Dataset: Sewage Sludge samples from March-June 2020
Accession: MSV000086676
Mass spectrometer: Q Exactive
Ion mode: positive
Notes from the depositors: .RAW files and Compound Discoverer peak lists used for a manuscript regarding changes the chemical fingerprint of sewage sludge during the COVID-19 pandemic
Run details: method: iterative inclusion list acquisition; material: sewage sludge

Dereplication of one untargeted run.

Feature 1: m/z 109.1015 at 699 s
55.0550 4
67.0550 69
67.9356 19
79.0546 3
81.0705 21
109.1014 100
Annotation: Ion formula C8H13+; adduct and structure open. Estimated probability 1.00.
Annotated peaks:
  m/z 109.1014 C8H13+ precursor
  m/z 81.0705 C6H9+
  m/z 79.0546 C6H7+
  m/z 67.0550 C5H7+
  m/z 55.0550 C4H7+

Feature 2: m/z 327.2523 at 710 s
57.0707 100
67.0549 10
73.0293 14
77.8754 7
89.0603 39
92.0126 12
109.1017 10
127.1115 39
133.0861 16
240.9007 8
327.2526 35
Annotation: Ion formula C19H35O4+; adduct and structure open. Estimated probability 0.97.
Annotated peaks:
  m/z 327.2526 C19H35O4+ precursor
  m/z 127.1115 C8H15O+
  m/z 109.1017 C8H13+
  m/z 73.0293 C3H5O2+
  m/z 67.0549 C5H7+
  m/z 57.0707 C4H9+

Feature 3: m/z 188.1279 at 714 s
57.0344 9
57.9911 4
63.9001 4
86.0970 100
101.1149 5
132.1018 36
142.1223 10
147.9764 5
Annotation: C9H18NO3+; most likely C9H17NO3 as [M+H]+. No structure assigned. Likely class: Carboxylic acids and derivatives. Estimated probability 0.98.
Ranked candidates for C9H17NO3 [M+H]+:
  4-methyl-2-(propanoylamino)pentanoic acid, CCC(=O)NC(CC(C)C)C(=O)O, p=21%
  something else, p=79%
Annotated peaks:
  m/z 142.1223 C8H16NO+
  m/z 132.1018 C6H14NO2+
  m/z 86.0970 C5H12N+
  m/z 57.0344 C3H5O+

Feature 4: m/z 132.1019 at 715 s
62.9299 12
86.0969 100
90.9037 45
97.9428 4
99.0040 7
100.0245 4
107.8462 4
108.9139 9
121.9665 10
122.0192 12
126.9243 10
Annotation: C6H14NO2+; most likely C6H13NO2 as [M+H]+. No structure assigned. Likely class: Carboxylic acids and derivatives. Estimated probability 1.00.
Ranked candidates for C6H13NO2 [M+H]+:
  Leucine, CC(C)CC(N)C(=O)O, p=28%
  Isoleucine, CCC(C)C(N)C(=O)O, p=10%
  something else, p=62%
Annotated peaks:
  m/z 86.0969 C5H12N+

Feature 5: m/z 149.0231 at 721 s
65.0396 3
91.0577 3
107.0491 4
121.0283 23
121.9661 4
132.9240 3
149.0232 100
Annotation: Ion formula C8H5O3+; adduct and structure open. Estimated probability 0.97.
Annotated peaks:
  m/z 149.0232 C8H5O3+ precursor
  m/z 121.0283 C7H5O2+
  m/z 65.0396 C5H5+

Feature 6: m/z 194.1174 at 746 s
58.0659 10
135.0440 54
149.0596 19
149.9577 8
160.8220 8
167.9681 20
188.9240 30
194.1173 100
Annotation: Ion formula C11H16NO2+; adduct and structure open. Estimated probability 0.99.
Ranked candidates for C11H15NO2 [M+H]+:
  3,4-Methylenedioxy-N-methylamphetamine (MDMA), CNC(C)Cc1ccc2c(c1)OCO2, p=42%
  1,3-Benzodioxolylbutanamine, CCC(N)Cc1ccc2c(c1)OCO2, p=7%
  Lobivine, CN(C)CCc1ccc2c(c1)OCO2, p=6%
  3,4-Methylenedioxyphentermine, CC(C)(N)Cc1ccc2c(c1)OCO2, p=4%
  something else, p=41%
Annotated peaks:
  m/z 194.1173 C11H16NO2+ precursor
  m/z 149.0596 C9H9O2+
  m/z 135.0440 C8H7O2+
  m/z 58.0659 C3H8N+

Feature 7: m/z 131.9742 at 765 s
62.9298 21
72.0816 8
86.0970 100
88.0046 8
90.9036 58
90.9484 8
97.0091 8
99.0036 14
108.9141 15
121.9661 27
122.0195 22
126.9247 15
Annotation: Unassigned.

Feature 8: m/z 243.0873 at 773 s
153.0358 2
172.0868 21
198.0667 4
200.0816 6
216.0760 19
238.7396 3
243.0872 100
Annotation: [M+H]+ of C12H10N4O2: lumichrome, Cc1cc2nc3[nH]c(=O)[nH]c(=O)c3nc2cc1C. Likely class: Pteridines and derivatives. Estimated probability 0.94.
Ranked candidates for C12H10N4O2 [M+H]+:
  lumichrome, Cc1cc2nc3[nH]c(=O)[nH]c(=O)c3nc2cc1C, p=94%
  something else, p=6%
Annotated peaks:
  m/z 243.0872 C12H11N4O2+ precursor
  m/z 200.0816 C11H10N3O+
  m/z 198.0667 C11H8N3O+
  m/z 172.0868 C10H10N3+

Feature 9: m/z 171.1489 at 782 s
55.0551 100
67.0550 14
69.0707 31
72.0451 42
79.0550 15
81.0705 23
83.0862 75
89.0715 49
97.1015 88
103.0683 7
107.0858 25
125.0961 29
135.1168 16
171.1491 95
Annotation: Ion formula C9H19N2O+; adduct and structure open. Estimated probability 0.99.
Annotated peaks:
  m/z 171.1491 C9H19N2O+ precursor
  m/z 125.0961 C8H13O+
  m/z 107.0858 C8H11+
  m/z 97.1015 C7H13+
  m/z 89.0715 C3H9N2O+
  m/z 83.0862 C6H11+
  m/z 81.0705 C6H9+
  m/z 79.0550 C6H7+
  m/z 72.0451 C3H6NO+
  m/z 69.0707 C5H9+
  m/z 67.0550 C5H7+
  m/z 55.0551 C4H7+

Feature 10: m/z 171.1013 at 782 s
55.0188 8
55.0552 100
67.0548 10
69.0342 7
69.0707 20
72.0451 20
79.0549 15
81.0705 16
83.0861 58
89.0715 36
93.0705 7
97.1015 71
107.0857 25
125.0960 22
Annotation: Ion formula C9H15O3+; adduct and structure open. Likely class: Lactones. Estimated probability 1.00.
Annotated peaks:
  m/z 125.0960 C8H13O+
  m/z 107.0857 C8H11+
  m/z 97.1015 C7H13+
  m/z 93.0705 C7H9+
  m/z 83.0861 C6H11+
  m/z 81.0705 C6H9+
  m/z 79.0549 C6H7+
  m/z 69.0707 C5H9+
  m/z 69.0342 C4H5O+
  m/z 67.0548 C5H7+
  m/z 55.0552 C4H7+
  m/z 55.0188 C3H3O+

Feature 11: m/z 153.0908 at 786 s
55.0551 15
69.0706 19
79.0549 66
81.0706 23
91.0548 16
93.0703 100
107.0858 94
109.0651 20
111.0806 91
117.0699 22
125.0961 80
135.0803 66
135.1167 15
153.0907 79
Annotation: Ion formula C9H13O2+; adduct and structure open. Estimated probability 1.00.
Annotated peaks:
  m/z 153.0907 C9H13O2+ precursor
  m/z 135.0803 C9H11O+
  m/z 125.0961 C8H13O+
  m/z 117.0699 C9H9+
  m/z 111.0806 C7H11O+
  m/z 109.0651 C7H9O+
  m/z 107.0858 C8H11+
  m/z 93.0703 C7H9+
  m/z 91.0548 C7H7+
  m/z 81.0706 C6H9+
  m/z 79.0549 C6H7+
  m/z 69.0706 C5H9+
  m/z 55.0551 C4H7+

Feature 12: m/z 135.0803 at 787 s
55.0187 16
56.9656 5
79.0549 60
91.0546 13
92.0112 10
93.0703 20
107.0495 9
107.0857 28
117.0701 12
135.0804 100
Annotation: Ion formula C9H11O+; adduct and structure open. Estimated probability 1.00.
Annotated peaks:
  m/z 135.0804 C9H11O+ precursor
  m/z 117.0701 C9H9+
  m/z 107.0857 C8H11+
  m/z 107.0495 C7H7O+
  m/z 93.0703 C7H9+
  m/z 91.0546 C7H7+
  m/z 79.0549 C6H7+
  m/z 55.0187 C3H3O+

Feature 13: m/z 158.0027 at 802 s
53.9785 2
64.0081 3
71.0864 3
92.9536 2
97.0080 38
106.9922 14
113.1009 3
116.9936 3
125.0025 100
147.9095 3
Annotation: Unassigned.

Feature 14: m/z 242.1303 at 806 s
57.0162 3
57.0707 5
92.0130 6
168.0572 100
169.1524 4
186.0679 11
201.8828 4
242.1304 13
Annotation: [M+H]+ of C13H20ClNO: threo-Dihydrobupropion, CC(NC(C)(C)C)C(O)c1cccc(Cl)c1. Likely class: Benzene and substituted derivatives. Estimated probability 0.96.
Ranked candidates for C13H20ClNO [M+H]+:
  threo-Dihydrobupropion, CC(NC(C)(C)C)C(O)c1cccc(Cl)c1, p=96%
  something else, p=4%
Annotated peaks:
  m/z 242.1304 C13H21ClNO+ precursor
  m/z 186.0679 C9H13ClNO+
  m/z 168.0572 C9H11ClN+
  m/z 57.0707 C4H9+

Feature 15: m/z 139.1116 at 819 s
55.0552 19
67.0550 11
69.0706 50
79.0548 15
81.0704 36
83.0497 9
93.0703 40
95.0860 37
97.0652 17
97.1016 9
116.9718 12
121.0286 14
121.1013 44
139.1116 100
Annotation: Ion formula C9H15O+; adduct and structure open. Estimated probability 1.00.
Annotated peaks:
  m/z 139.1116 C9H15O+ precursor
  m/z 121.1013 C9H13+
  m/z 97.1016 C7H13+
  m/z 97.0652 C6H9O+
  m/z 95.0860 C7H11+
  m/z 93.0703 C7H9+
  m/z 83.0497 C5H7O+
  m/z 81.0704 C6H9+
  m/z 79.0548 C6H7+
  m/z 69.0706 C5H9+
  m/z 67.0550 C5H7+
  m/z 55.0552 C4H7+

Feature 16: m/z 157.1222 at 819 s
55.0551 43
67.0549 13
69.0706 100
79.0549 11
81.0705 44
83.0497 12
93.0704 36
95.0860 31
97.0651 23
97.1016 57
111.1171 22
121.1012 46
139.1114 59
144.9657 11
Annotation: C9H17O2+; most likely C9H16O2 as [M+H]+. No structure assigned. Likely class: Lactones. Estimated probability 0.91.
Ranked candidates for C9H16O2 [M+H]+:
  Delta-nonalactone, CCCCC1CCCC(=O)O1, p=14%
  -Nonanolactone, CCCCCC1CCC(=O)O1, p=14%
  3-Methyl-4-octanolide, CCCCC1OC(=O)CC1C, p=5%
  4-Hydroxynonenal, CCCCCC(O)C=CC=O, p=3%
  something else, p=64%
Annotated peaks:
  m/z 139.1114 C9H15O+
  m/z 121.1012 C9H13+
  m/z 111.1171 C8H15+
  m/z 97.1016 C7H13+
  m/z 97.0651 C6H9O+
  m/z 95.0860 C7H11+
  m/z 93.0704 C7H9+
  m/z 83.0497 C5H7O+
  m/z 81.0705 C6H9+
  m/z 79.0549 C6H7+
  m/z 69.0706 C5H9+
  m/z 67.0549 C5H7+
  m/z 55.0551 C4H7+

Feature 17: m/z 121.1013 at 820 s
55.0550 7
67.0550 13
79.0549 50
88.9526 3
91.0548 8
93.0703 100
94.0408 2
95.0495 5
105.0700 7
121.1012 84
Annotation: Ion formula C9H13+; adduct and structure open. Possibly formed in the source. Estimated probability 1.00.
Annotated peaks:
  m/z 121.1012 C9H13+ precursor
  m/z 105.0700 C8H9+
  m/z 93.0703 C7H9+
  m/z 91.0548 C7H7+
  m/z 79.0549 C6H7+
  m/z 67.0550 C5H7+
  m/z 55.0550 C4H7+

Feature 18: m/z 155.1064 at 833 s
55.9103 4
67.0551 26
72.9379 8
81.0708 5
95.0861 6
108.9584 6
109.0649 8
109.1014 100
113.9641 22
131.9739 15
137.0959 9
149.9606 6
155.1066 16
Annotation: C9H15O2+; most likely C9H14O2 as [M+H]+. No structure assigned. Estimated probability 0.90.
Annotated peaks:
  m/z 155.1066 C9H15O2+ precursor
  m/z 137.0959 C9H13O+
  m/z 109.1014 C8H13+
  m/z 109.0649 C7H9O+
  m/z 95.0861 C7H11+
  m/z 81.0708 C6H9+
  m/z 67.0551 C5H7+

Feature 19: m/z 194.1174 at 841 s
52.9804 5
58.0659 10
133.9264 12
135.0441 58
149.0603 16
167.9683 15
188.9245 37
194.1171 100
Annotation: Ion formula C11H16NO2+; adduct and structure open. Estimated probability 0.99.
Ranked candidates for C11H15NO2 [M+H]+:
  3,4-Methylenedioxy-N-methylamphetamine (MDMA), CNC(C)Cc1ccc2c(c1)OCO2, p=42%
  1,3-Benzodioxolylbutanamine, CCC(N)Cc1ccc2c(c1)OCO2, p=7%
  Lobivine, CN(C)CCc1ccc2c(c1)OCO2, p=6%
  3,4-Methylenedioxyphentermine, CC(C)(N)Cc1ccc2c(c1)OCO2, p=4%
  something else, p=41%
Annotated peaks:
  m/z 194.1171 C11H16NO2+ precursor
  m/z 149.0603 C9H9O2+
  m/z 135.0441 C8H7O2+
  m/z 58.0659 C3H8N+

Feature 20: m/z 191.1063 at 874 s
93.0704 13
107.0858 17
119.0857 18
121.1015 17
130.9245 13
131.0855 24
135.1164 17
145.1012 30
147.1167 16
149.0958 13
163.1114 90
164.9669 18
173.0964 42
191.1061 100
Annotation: Ion formula C12H15O2+; adduct and structure open. Estimated probability 1.00.
Annotated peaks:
  m/z 191.1061 C12H15O2+ precursor
  m/z 173.0964 C12H13O+
  m/z 163.1114 C11H15O+
  m/z 149.0958 C10H13O+
  m/z 147.1167 C11H15+
  m/z 145.1012 C11H13+
  m/z 135.1164 C10H15+
  m/z 131.0855 C10H11+
  m/z 121.1015 C9H13+
  m/z 119.0857 C9H11+
  m/z 107.0858 C8H11+
  m/z 93.0704 C7H9+

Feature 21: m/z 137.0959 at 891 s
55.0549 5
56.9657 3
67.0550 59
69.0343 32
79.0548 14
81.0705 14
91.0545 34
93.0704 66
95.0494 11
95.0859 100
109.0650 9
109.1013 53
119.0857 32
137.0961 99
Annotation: Ion formula C9H13O+; adduct and structure open. Estimated probability 1.00.
Annotated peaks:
  m/z 137.0961 C9H13O+ precursor
  m/z 119.0857 C9H11+
  m/z 109.1013 C8H13+
  m/z 109.0650 C7H9O+
  m/z 95.0859 C7H11+
  m/z 95.0494 C6H7O+
  m/z 93.0704 C7H9+
  m/z 91.0545 C7H7+
  m/z 81.0705 C6H9+
  m/z 79.0548 C6H7+
  m/z 69.0343 C4H5O+
  m/z 67.0550 C5H7+
  m/z 55.0549 C4H7+

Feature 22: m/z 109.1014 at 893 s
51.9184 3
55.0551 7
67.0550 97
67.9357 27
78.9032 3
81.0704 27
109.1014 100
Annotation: Ion formula C8H13+; adduct and structure open. Estimated probability 1.00.
Annotated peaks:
  m/z 109.1014 C8H13+ precursor
  m/z 81.0704 C6H9+
  m/z 67.0550 C5H7+
  m/z 55.0551 C4H7+

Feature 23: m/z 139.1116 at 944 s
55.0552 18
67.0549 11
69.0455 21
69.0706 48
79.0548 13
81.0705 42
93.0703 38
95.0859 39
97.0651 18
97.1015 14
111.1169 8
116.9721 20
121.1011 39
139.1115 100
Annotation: Ion formula C9H15O+; adduct and structure open. Estimated probability 1.00.
Annotated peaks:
  m/z 139.1115 C9H15O+ precursor
  m/z 121.1011 C9H13+
  m/z 111.1169 C8H15+
  m/z 97.1015 C7H13+
  m/z 97.0651 C6H9O+
  m/z 95.0859 C7H11+
  m/z 93.0703 C7H9+
  m/z 81.0705 C6H9+
  m/z 79.0548 C6H7+
  m/z 69.0706 C5H9+
  m/z 67.0549 C5H7+
  m/z 55.0552 C4H7+

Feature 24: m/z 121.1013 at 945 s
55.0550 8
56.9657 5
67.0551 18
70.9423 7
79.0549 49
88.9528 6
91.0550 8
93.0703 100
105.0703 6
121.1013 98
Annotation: Ion formula C9H13+; adduct and structure open. Estimated probability 1.00.
Annotated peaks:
  m/z 121.1013 C9H13+ precursor
  m/z 105.0703 C8H9+
  m/z 93.0703 C7H9+
  m/z 91.0550 C7H7+
  m/z 79.0549 C6H7+
  m/z 67.0551 C5H7+
  m/z 55.0550 C4H7+

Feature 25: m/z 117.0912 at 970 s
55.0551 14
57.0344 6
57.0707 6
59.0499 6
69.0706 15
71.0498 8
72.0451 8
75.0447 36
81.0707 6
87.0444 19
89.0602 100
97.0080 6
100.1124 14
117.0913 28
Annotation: C6H13O2+; most likely C6H12O2 as [M+H]+. No structure assigned. Likely class: Fatty Acyls. Estimated probability 0.99.
Ranked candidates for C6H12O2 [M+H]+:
  hexanoate, CCCCCC(=O)O, p=57%
  4-Methylvaleric acid, CC(C)CCC(=O)O, p=10%
  2-Methylvaleric Acid, CCCC(C)C(=O)O, p=5%
  CCC(C)CC(=O)O, p=4%
  something else, p=24%
Annotated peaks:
  m/z 117.0913 C6H13O2+ precursor
  m/z 89.0602 C4H9O2+
  m/z 87.0444 C4H7O2+
  m/z 81.0707 C6H9+
  m/z 75.0447 C3H7O2+
  m/z 71.0498 C4H7O+
  m/z 69.0706 C5H9+
  m/z 59.0499 C3H7O+
  m/z 57.0707 C4H9+
  m/z 57.0344 C3H5O+
  m/z 55.0551 C4H7+

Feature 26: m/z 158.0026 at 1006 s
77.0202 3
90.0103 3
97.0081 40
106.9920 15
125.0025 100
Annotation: Unknown.

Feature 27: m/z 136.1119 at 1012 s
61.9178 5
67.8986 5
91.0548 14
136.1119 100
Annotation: Ion formula C9H14N+; adduct and structure open. Estimated probability 1.00.
Annotated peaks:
  m/z 136.1119 C9H14N+ precursor
  m/z 91.0548 C7H7+

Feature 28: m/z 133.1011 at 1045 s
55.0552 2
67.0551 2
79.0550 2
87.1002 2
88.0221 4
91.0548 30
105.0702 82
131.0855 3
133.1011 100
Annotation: Ion formula C10H13+; adduct and structure open. Estimated probability 1.00.
Annotated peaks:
  m/z 133.1011 C10H13+ precursor
  m/z 105.0702 C8H9+
  m/z 91.0548 C7H7+

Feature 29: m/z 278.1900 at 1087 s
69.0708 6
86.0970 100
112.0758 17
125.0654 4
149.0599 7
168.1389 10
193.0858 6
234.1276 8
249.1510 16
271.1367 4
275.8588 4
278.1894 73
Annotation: Ion formula C20H24N+; adduct and structure open. Estimated probability 0.99.
Annotated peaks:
  m/z 278.1894 C20H24N+ precursor
  m/z 249.1510 C18H19N+•
  m/z 234.1276 C17H16N+
  m/z 86.0970 C5H12N+
  m/z 69.0708 C5H9+

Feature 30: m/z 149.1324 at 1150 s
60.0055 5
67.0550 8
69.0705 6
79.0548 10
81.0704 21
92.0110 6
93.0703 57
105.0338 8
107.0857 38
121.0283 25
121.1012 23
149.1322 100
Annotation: Ion formula C11H17+; adduct and structure open. Estimated probability 1.00.
Annotated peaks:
  m/z 149.1322 C11H17+ precursor
  m/z 121.1012 C9H13+
  m/z 107.0857 C8H11+
  m/z 93.0703 C7H9+
  m/z 81.0704 C6H9+
  m/z 79.0548 C6H7+
  m/z 69.0705 C5H9+
  m/z 67.0550 C5H7+

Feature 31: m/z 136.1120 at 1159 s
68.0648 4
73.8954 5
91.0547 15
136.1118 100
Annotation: Ion formula C9H14N+; adduct and structure open. Estimated probability 1.00.
Annotated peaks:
  m/z 136.1118 C9H14N+ precursor
  m/z 91.0547 C7H7+

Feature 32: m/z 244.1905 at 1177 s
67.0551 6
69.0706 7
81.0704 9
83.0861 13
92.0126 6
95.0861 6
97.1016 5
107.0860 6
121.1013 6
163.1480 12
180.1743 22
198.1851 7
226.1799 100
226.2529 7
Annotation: C13H26NO3+; most likely C13H25NO3 as [M+H]+. No structure assigned. Likely class: Fatty Acyls. Estimated probability 0.95.
Ranked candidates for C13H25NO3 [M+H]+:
  13-amino-13-oxotridecanoic acid, NC(=O)CCCCCCCCCCCC(=O)O (in silico), p=21%
  something else, p=79%
Annotated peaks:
  m/z 226.1799 C13H24NO2+
  m/z 198.1851 C12H24NO+
  m/z 180.1743 C12H22N+
  m/z 163.1480 C12H19+
  m/z 121.1013 C9H13+
  m/z 107.0860 C8H11+
  m/z 97.1016 C7H13+
  m/z 95.0861 C7H11+
  m/z 83.0861 C6H11+
  m/z 81.0704 C6H9+
  m/z 69.0706 C5H9+
  m/z 67.0551 C5H7+

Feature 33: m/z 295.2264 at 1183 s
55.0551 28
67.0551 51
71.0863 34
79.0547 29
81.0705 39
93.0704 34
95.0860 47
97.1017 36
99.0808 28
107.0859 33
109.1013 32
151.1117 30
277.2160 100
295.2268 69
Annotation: Ion formula C18H31O3+; adduct and structure open. Estimated probability 1.00.
Annotated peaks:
  m/z 295.2268 C18H31O3+ precursor
  m/z 277.2160 C18H29O2+
  m/z 151.1117 C10H15O+
  m/z 109.1013 C8H13+
  m/z 107.0859 C8H11+
  m/z 99.0808 C6H11O+
  m/z 97.1017 C7H13+
  m/z 95.0860 C7H11+
  m/z 93.0704 C7H9+
  m/z 81.0705 C6H9+
  m/z 79.0547 C6H7+
  m/z 71.0863 C5H11+
  m/z 67.0551 C5H7+
  m/z 55.0551 C4H7+
